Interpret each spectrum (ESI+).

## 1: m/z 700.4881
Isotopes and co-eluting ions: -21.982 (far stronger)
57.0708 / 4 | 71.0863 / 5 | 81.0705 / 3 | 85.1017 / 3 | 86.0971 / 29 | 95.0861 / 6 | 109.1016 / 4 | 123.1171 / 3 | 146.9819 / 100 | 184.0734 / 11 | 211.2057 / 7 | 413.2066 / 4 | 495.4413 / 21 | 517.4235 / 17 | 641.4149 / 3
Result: [M+Na]+ of PC 28:0, C36H72NO8P; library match, given at the level the spectrum supports. Compound class: phosphatidylcholine. RT 995 s. CE 30.
Fragment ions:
495.4413 C31H59O4+
413.2066 C19H35NaO6P+
211.2057 C14H27O+
146.9819 C2H5NaO4P+
123.1171 C9H15+
109.1016 C8H13+
95.0861 C7H11+
86.0971 C5H12N+
85.1017 C6H13+
81.0705 C6H9+
71.0863 C5H11+
57.0708 C4H9+

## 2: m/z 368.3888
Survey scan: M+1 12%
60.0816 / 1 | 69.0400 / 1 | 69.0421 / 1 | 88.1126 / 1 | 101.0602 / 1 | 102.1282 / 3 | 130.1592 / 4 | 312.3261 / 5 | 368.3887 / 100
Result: Ion formula C24H50NO+; adduct and structure open. Class: Fatty Acyls. Estimated probability 0.97. RT 981 s. CE 30.
Chance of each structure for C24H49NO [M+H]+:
0.17 N,N-dibutylhexadecanamide, CCCCCCCCCCCCCCCC(=O)N(CCCC)CCCC
0.83 something else
Fragment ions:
368.3887 C24H50NO+ (precursor)
312.3261 C20H42NO+ (loss of C4H8)
130.1592 C8H20N+
102.1282 C6H16N+
88.1126 C5H14N+
60.0816 C3H10N+

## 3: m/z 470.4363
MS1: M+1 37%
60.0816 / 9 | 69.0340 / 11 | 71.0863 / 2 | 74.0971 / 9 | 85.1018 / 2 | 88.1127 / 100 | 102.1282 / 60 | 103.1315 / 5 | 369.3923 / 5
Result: Formula C32H55NO ([M+H]+), rings plus double bonds: 6. No structure assigned. RT 981 s. CE 30.
Fragment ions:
102.1282 C6H16N+
88.1127 C5H14N+
74.0971 C4H12N+
69.0340 C4H5O+
60.0816 C3H10N+

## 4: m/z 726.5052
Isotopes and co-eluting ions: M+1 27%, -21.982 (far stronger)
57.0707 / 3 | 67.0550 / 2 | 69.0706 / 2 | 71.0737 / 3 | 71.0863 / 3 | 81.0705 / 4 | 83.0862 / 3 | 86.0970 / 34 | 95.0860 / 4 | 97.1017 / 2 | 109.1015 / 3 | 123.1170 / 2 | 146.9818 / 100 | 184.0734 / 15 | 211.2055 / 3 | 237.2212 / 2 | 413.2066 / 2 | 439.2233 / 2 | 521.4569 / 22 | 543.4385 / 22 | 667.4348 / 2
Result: [M+Na]+ of PC 30:1, C38H74NO8P. Estimated probability 0.97. RT 997 s. CE 30.
Fragment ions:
543.4385 C33H60NaO4+ (loss of C5H14NO4P)
521.4569 C33H61O4+
146.9818 C2H5NaO4P+
86.0970 C5H12N+

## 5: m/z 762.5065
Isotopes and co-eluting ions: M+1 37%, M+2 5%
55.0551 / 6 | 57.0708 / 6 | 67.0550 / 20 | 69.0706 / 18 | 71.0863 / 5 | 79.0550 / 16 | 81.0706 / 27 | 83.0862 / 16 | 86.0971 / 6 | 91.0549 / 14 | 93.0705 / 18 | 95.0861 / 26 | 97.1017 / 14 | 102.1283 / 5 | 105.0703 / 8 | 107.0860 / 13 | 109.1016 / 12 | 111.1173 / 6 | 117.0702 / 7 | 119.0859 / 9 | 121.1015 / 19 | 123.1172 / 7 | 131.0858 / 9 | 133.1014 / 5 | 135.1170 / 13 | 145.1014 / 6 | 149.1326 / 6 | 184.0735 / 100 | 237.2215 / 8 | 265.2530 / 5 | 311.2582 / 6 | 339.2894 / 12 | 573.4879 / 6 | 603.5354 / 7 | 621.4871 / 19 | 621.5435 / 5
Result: Ion formula C43H73NO8P+; adduct and structure open. Class: Glycerophospholipids. Estimated probability 0.99. RT 983 s. CE 30.
Fragment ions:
603.5354 C39H71O4+ (loss of C4H2NO4P)
573.4879 C37H65O4+ (loss of C6H8NO4P)
339.2894 C21H39O3+
311.2582 C19H35O3+
265.2530 C18H33O+
237.2215 C16H29O+
184.0735 C5H15NO4P+
149.1326 C11H17+
145.1014 C11H13+
135.1170 C10H15+
133.1014 C10H13+
131.0858 C10H11+
123.1172 C9H15+
121.1015 C9H13+
119.0859 C9H11+
117.0702 C9H9+
111.1173 C8H15+
109.1016 C8H13+
107.0860 C8H11+
105.0703 C8H9+
102.1283 C6H16N+
97.1017 C7H13+
95.0861 C7H11+
93.0705 C7H9+
91.0549 C7H7+
86.0971 C5H12N+
83.0862 C6H11+
81.0706 C6H9+
79.0550 C6H7+
71.0863 C5H11+
69.0706 C5H9+
67.0550 C5H7+
57.0708 C4H9+
55.0551 C4H7+

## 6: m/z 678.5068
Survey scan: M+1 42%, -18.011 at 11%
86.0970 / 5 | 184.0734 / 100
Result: phosphatidylcholine; PC 28:0; C36H72NO8P; [M+H]+. RT 987 s. CE 30.
Fragment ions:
184.0734 C5H15NO4P+
86.0970 C5H12N+

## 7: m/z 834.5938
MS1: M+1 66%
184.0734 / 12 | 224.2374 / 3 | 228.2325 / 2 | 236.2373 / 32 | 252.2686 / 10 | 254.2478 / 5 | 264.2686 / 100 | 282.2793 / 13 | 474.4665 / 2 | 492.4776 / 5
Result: Ion C44H84NO13+, likely [M+H]+ of C44H83NO13; structure open. Estimated probability 0.95. RT 1002 s. CE 30.
Fragment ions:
492.4776 C32H62NO2+
282.2793 C18H36NO+
264.2686 C18H34N+
254.2478 C16H32NO+
252.2686 C17H34N+
236.2373 C16H30N+
184.0734 C9H12O4+•

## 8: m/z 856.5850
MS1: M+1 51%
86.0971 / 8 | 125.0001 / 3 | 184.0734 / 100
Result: PC 42:9, C50H82NO8P, [M+H]+; phosphatidylcholine by its class-specific fragments. Sum composition; the individual chains are not resolved. RT 990 s. CE 30.
Fragment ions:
184.0734 C5H15NO4P+
86.0971 C5H12N+

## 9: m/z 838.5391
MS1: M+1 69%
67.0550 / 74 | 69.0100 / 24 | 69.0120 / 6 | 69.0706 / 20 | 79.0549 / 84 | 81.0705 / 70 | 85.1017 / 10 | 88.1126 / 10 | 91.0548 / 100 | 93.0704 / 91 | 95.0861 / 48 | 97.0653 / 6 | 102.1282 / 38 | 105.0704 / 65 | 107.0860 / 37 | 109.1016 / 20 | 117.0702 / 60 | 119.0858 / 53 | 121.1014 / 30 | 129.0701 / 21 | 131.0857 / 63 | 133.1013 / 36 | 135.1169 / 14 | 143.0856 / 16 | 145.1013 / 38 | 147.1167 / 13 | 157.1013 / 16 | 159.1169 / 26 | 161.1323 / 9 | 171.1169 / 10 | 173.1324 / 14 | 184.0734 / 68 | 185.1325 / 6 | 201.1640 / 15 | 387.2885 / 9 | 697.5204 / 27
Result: Ion formula C49H77NO8P+; adduct and structure open. Estimated probability 0.92. RT 984 s. CE 30.
Fragment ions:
697.5204 C47H69O4+ (loss of C2H8NO4P)
387.2885 C25H39O3+
201.1640 C15H21+
185.1325 C14H17+
184.0734 C5H15NO4P+
173.1324 C13H17+
171.1169 C13H15+
161.1323 C12H17+
159.1169 C12H15+
157.1013 C12H13+
147.1167 C11H15+
145.1013 C11H13+
143.0856 C11H11+
135.1169 C10H15+
133.1013 C10H13+
131.0857 C10H11+
129.0701 C10H9+
121.1014 C9H13+
119.0858 C9H11+
117.0702 C9H9+
109.1016 C8H13+
107.0860 C8H11+
105.0704 C8H9+
102.1282 C6H16N+
97.0653 C6H9O+
95.0861 C7H11+
93.0704 C7H9+
91.0548 C7H7+
88.1126 C5H14N+
85.1017 C6H13+
81.0705 C6H9+
79.0549 C6H7+
69.0706 C5H9+
67.0550 C5H7+

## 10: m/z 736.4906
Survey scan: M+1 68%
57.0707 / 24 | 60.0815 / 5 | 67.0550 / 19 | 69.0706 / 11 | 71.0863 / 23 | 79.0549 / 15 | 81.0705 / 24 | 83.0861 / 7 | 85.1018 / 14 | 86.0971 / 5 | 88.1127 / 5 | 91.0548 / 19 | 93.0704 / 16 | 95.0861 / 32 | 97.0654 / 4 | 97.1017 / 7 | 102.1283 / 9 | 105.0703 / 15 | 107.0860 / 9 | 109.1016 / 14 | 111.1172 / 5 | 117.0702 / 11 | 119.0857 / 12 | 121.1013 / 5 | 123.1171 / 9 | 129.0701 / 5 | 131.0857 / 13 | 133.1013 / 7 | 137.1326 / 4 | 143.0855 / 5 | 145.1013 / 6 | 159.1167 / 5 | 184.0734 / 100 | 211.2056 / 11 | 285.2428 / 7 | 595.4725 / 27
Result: Ion formula C41H71NO8P+; adduct and structure open. Class: Glycerophospholipids. Estimated probability 1.00. RT 987 s. CE 30.
Fragment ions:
595.4725 C39H63O4+ (loss of C2H8NO4P)
285.2428 C17H33O3+
211.2056 C14H27O+
184.0734 C5H15NO4P+
159.1167 C12H15+
145.1013 C11H13+
143.0855 C11H11+
133.1013 C10H13+
131.0857 C10H11+
129.0701 C10H9+
123.1171 C9H15+
121.1013 C9H13+
119.0857 C9H11+
117.0702 C9H9+
111.1172 C8H15+
109.1016 C8H13+
107.0860 C8H11+
105.0703 C8H9+
102.1283 C6H16N+
97.1017 C7H13+
97.0654 C6H9O+
95.0861 C7H11+
93.0704 C7H9+
91.0548 C7H7+
88.1127 C5H14N+
86.0971 C5H12N+
85.1018 C6H13+
83.0861 C6H11+
81.0705 C6H9+
79.0549 C6H7+
71.0863 C5H11+
69.0706 C5H9+
67.0550 C5H7+
60.0815 C3H10N+
57.0707 C4H9+

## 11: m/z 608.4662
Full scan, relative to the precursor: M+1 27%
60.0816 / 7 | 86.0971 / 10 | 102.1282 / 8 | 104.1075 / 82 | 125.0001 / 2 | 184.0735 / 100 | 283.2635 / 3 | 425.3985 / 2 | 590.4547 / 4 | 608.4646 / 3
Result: Level 3: LPC 24:0 | C32H66NO7P | [M+H]+. Branching and the place of the chain on the backbone are not determined. RT 993 s. CE 30.
Fragment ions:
608.4646 C32H67NO7P+ (precursor)
590.4547 C32H65NO6P+ (loss of H2O)
184.0735 C5H15NO4P+
104.1075 C5H14NO+
102.1282 C6H16N+
86.0971 C5H12N+
60.0816 C3H10N+

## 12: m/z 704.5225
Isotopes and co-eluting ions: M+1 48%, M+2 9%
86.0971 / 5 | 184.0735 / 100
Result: [M+H]+ of PC 30:1, C38H74NO8P. Estimated probability 0.99. RT 990 s. CE 30.
Fragment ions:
184.0735 C5H15NO4P+
86.0971 C5H12N+

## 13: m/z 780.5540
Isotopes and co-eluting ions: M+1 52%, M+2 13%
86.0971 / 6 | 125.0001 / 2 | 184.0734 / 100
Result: Ion C44H79NO8P+, likely [M+H]+ of C44H78NO8P; structure open. Class: Glycerophospholipids. Estimated probability 1.00. RT 981 s. CE 30.
Fragment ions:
184.0734 C5H15NO4P+
86.0971 C5H12N+

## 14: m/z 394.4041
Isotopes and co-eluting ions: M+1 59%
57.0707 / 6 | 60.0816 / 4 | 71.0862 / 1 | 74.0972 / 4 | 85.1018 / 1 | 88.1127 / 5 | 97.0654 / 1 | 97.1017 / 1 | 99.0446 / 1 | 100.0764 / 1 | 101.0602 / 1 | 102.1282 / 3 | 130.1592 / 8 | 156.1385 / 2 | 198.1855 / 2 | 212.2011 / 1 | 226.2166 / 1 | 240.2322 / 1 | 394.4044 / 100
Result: Ion C26H52NO+, likely [M+H]+ of C26H51NO; structure open. Class: Fatty Acyls. Estimated probability 0.96. RT 981 s. CE 30.
Chance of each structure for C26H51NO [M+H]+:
0.28 N-octyloctadec-9-enamide, CCCCCCCCC=CCCCCCCCC(=O)NCCCCCCCC
0.23 N,N-dibutyloctadec-9-enamide, CCCCCCCCC=CCCCCCCCC(=O)N(CCCC)CCCC
0.49 something else
Fragment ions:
394.4044 C26H52NO+ (precursor)
240.2322 C15H30NO+ (loss of C11H22)
226.2166 C14H28NO+ (loss of C12H24)
212.2011 C13H26NO+ (loss of C13H26)
198.1855 C12H24NO+ (loss of C14H28)
156.1385 C9H18NO+
130.1592 C8H20N+
102.1282 C6H16N+
100.0764 C5H10NO+
97.1017 C7H13+
97.0654 C6H9O+
88.1127 C5H14N+
85.1018 C6H13+
74.0972 C4H12N+
71.0862 C5H11+
60.0816 C3H10N+
57.0707 C4H9+

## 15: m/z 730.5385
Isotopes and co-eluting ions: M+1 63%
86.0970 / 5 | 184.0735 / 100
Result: phosphatidylcholine; PC 32:2; C40H76NO8P; [M+H]+. Sum composition; the individual chains are not resolved. RT 995 s. CE 30.
Fragment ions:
184.0735 C5H15NO4P+
86.0970 C5H12N+

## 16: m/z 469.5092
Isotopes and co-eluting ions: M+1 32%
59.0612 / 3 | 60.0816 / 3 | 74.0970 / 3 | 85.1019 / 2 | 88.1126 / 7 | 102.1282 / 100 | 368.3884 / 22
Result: Formula C30H64N2O ([M+H]+), rings plus double bonds: 0. No structure assigned. RT 984 s. CE 30.
Fragment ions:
368.3884 C24H50NO+ (loss of C6H15N)
102.1282 C6H16N+
88.1126 C5H14N+

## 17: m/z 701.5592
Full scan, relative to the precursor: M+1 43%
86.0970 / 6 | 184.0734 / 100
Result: Fragments are those of a sphingomyelin. Mass fits SM 34:2;O2, C39H77N2O6P, as [M+H]+. RT 1002 s. CE 30.
Fragment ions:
184.0734 C5H15NO4P+
86.0970 C5H12N+

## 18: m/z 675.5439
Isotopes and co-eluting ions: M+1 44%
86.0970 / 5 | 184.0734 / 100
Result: Fragments are those of a sphingomyelin. Mass fits SM 32:1;O2, C37H75N2O6P, as [M+H]+. Only the total of carbons and double bonds is known. RT 990 s. CE 30.
Fragment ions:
184.0734 C5H15NO4P+
86.0970 C5H12N+

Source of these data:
Organism or sample type: Homo sapiens
Instrument: Thermo Q Exactive Orbitrap
Sample metadata: material: pancreatic cancer cells; strain: MiaPaCa-2; extract: methanol/MTBE/water lipid extraction (upper MTBE phase); chromatography: Reversed phase; Cadenza CD-C18 HPLC column (3.0 μm) 2.0 mm i.d. x 150 mm length (Imtakt, CD025)
Data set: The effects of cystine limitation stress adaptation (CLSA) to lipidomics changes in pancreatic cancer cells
